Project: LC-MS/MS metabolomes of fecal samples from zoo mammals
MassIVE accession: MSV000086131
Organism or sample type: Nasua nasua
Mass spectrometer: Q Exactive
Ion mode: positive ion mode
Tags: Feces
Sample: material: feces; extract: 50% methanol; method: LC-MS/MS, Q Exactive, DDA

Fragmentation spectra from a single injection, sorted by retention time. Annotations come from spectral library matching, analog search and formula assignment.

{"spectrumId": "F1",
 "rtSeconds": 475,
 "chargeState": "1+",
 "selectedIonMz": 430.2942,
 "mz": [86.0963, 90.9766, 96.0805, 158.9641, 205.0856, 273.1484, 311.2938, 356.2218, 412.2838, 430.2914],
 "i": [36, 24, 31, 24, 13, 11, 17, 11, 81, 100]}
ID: No annotation.

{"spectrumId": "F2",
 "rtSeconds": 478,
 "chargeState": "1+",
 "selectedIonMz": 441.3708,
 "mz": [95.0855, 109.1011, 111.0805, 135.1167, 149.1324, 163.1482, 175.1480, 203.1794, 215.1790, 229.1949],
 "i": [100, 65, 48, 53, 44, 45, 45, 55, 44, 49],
 "ann": ["C7H11+", "C8H13+", "C7H11O+", "C10H15+", "C11H17+", "C12H19+", "C13H19+", "C15H23+", "C16H23+", "C17H25+"]}
ID: Composition C30H49O2+; not identified further.

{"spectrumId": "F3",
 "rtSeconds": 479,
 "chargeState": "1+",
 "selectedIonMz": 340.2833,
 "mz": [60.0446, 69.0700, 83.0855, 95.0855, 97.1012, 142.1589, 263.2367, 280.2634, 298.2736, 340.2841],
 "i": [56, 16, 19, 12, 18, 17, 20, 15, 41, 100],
 "ann": ["C2H6NO+", "C5H9+", "C6H11+", "C7H11+", "C7H13+", "C9H20N+", "C18H31O+ (loss of C2H7NO2)", "C18H34NO+ (loss of C2H4O2)", "C18H36NO2+ (loss of C2H2O)", "precursor"]}
ID: C20H38NO3+; most likely C20H37NO3 as [M+H]+. No structure assigned.

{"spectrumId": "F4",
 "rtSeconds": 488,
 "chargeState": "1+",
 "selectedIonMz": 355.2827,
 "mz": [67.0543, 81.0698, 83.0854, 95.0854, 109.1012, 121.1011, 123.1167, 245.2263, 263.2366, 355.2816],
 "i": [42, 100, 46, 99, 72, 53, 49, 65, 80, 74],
 "ann": ["", "C6H9+", "C6H11+", "C7H11+", "C8H13+", "C9H13+", "C9H15+", "C18H29+", "C18H31O+ (loss of C3H8O3)", "precursor"]}
ID: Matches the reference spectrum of MG 18:2: C21H38O4, ion [M+H]+. The chain is known only by its carbons and double bonds.

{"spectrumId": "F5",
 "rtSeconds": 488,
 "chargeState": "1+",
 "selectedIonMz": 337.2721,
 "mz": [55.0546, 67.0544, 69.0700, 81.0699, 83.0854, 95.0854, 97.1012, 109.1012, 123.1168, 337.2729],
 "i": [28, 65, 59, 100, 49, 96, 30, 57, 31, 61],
 "ann": ["C4H7+", "C5H7+", "C5H9+", "C6H9+", "C6H11+", "C7H11+", "C7H13+", "C8H13+", "C9H15+", "precursor"]}
ID: Composition C21H37O3+; not identified further.

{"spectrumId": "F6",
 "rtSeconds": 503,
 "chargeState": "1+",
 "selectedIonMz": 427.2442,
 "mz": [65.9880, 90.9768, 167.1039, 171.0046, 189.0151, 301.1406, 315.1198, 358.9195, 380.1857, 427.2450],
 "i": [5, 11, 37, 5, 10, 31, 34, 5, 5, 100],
 "ann": ["", "", "C8H16NaO2+", "", "C8H6NaO4+", "C16H22NaO4+", "C16H20NaO5+", "", "", "precursor"]}
ID: C24H36NaO5+; most likely C24H36O5 as [M+Na]+. No structure assigned.
Possible structures for C24H36O5 [M+Na]+ (probability): CCCCC(CC)COC(=O)c1ccccc1C(=O)OCC(CC)CCC(C)=O (in silico), p=0.14 | 2-O-octanoyl 1-O-octyl benzene-1,2-dicarboxylate, CCCCCCCCOC(=O)c1ccccc1C(=O)OC(=O)CCCCCCC, p=0.12 | other, p=0.74

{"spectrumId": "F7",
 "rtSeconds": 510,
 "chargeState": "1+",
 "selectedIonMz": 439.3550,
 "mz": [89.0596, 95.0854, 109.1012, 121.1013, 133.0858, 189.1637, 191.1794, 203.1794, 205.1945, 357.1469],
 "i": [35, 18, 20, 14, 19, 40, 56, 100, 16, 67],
 "ann": ["", "C7H11+", "C8H13+", "C9H13+", "", "C14H21+", "C14H23+", "C15H23+", "C15H25+", ""]}
ID: Composition C30H47O2+; not identified further.
Possible structures (probability): Oleanolic acid, CC1(C)CCC2(C(=O)O)CCC3(C)C(=CCC4C5(C)CCC(O)C(C)(C)C5CCC43C)C2C1 as [M+H-H2O]+, p=0.17 | CC(C)C1=C2CCC3(C)C(CCC4C5C6OC(=O)C5(CCC6(C)C)CCC43C)C2(C)CC1 as [M+H]+, p=0.06 | Ursolic acid (Malol), CC1CC(C(=O)O)C2CCC3(C)C(=CCC4C5(C)CCC(O)C(C)(C)C5CCC43C)C2C1C as [M+H-H2O]+, p=0.05 | CC1(C)CCC2(C(=O)O)CCC3(C)C(=CCC4C5(C)CC=CC(C)(C)C5CCC43C)C2C1 as [M+H]+, p=0.04 | Dulcioic acid, CC1C(C(=O)O)CCC2(C)CCC3(C)C(=CCC4C5(C)CCC(O)C(C)(C)C5CCC43C)C12 as [M+H-H2O]+, p=0.04 | other, p=0.64

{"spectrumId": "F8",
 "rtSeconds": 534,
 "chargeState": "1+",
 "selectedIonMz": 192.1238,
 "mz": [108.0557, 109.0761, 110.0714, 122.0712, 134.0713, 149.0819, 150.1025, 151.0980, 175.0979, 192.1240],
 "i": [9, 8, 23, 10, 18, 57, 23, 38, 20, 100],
 "ann": ["C5H6N3+ (loss of C4H8N2)", "C6H9N2+ (loss of C3H5N3)", "C5H8N3+ (loss of C4H6N2)", "C6H8N3+ (loss of C3H6N2)", "C7H8N3+ (loss of C2H6N2)", "C7H9N4+ (loss of C2H5N)", "C8H12N3+ (loss of CH2N2)", "C7H11N4+ (loss of C2H3N)", "C9H11N4+ (loss of NH3)", "precursor"]}
ID: Composition C9H14N5+; not identified further.

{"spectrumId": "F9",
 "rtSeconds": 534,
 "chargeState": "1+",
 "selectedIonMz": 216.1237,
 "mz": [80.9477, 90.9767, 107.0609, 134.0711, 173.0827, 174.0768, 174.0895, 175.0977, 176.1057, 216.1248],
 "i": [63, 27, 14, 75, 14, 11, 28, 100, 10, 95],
 "ann": ["", "", "C6H7N2+", "C7H8N3+ (loss of C4H6N2)", "C9H9N4+ (loss of C2H5N)", "C8H8N5+ (loss of C3H6)", "C9H10N4+•", "C9H11N4+ (loss of C2H3N)", "C9H12N4+•", "precursor"]}
ID: Composition C11H14N5+; not identified further.

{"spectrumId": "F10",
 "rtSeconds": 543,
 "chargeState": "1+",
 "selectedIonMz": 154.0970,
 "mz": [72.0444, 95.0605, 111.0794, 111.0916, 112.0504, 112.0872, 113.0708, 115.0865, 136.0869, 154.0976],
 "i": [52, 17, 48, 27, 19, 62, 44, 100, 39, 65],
 "ann": ["C3H6NO+ (loss of C4H6N2)", "C5H7N2+ (loss of C2H5NO)", "", "C6H11N2+ (loss of HNCO)", "C4H6N3O+ (loss of C3H6)", "C5H10N3+ (loss of C2H2O)", "C5H9N2O+ (loss of C2H3N)", "C5H11N2O+ (loss of C2HN)", "C7H10N3+ (loss of H2O)", "precursor"]}
ID: Composition C7H12N3O+; not identified further.

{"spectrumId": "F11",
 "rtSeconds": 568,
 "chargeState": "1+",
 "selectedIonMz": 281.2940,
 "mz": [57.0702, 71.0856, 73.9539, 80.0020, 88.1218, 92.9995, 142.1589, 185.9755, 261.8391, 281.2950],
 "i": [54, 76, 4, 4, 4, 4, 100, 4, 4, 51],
 "ann": ["C4H9+", "C5H11+", "", "", "", "", "C9H20N+", "", "", "precursor"]}
ID: C18H37N2+; most likely C18H36N2 as [M+H]+. No structure assigned. Likely class: Organonitrogen compounds.

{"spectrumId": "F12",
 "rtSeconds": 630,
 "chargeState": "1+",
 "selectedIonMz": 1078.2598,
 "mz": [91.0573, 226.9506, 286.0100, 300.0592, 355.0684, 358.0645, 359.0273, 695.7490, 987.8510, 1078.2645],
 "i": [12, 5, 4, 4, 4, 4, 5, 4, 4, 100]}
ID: Not annotated.

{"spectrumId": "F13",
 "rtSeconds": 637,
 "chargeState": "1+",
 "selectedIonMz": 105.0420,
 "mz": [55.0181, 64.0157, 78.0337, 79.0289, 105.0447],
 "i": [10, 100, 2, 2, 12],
 "ann": ["", "C2H3NNa+ (loss of C2H3N)", "", "", ""]}
ID: Composition C4H6N2Na+; not identified further.

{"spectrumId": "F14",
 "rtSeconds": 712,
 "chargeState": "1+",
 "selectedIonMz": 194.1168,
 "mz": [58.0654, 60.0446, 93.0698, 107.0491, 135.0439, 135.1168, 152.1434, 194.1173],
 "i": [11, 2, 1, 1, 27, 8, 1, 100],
 "ann": ["C3H8N+", "C2H6NO+", "", "", "C8H7O2+ (loss of C3H9N)", "C10H15+ (loss of CHNO2)", "", "precursor"]}
ID: Composition C11H16NO2+; not identified further.
Possible structures for C11H16NO2 [M]+ (probability): (4-carboxyphenyl)methyl-trimethylazanium, C[N+](C)(C)Cc1ccc(C(=O)O)cc1, p=0.30 | other, p=0.70
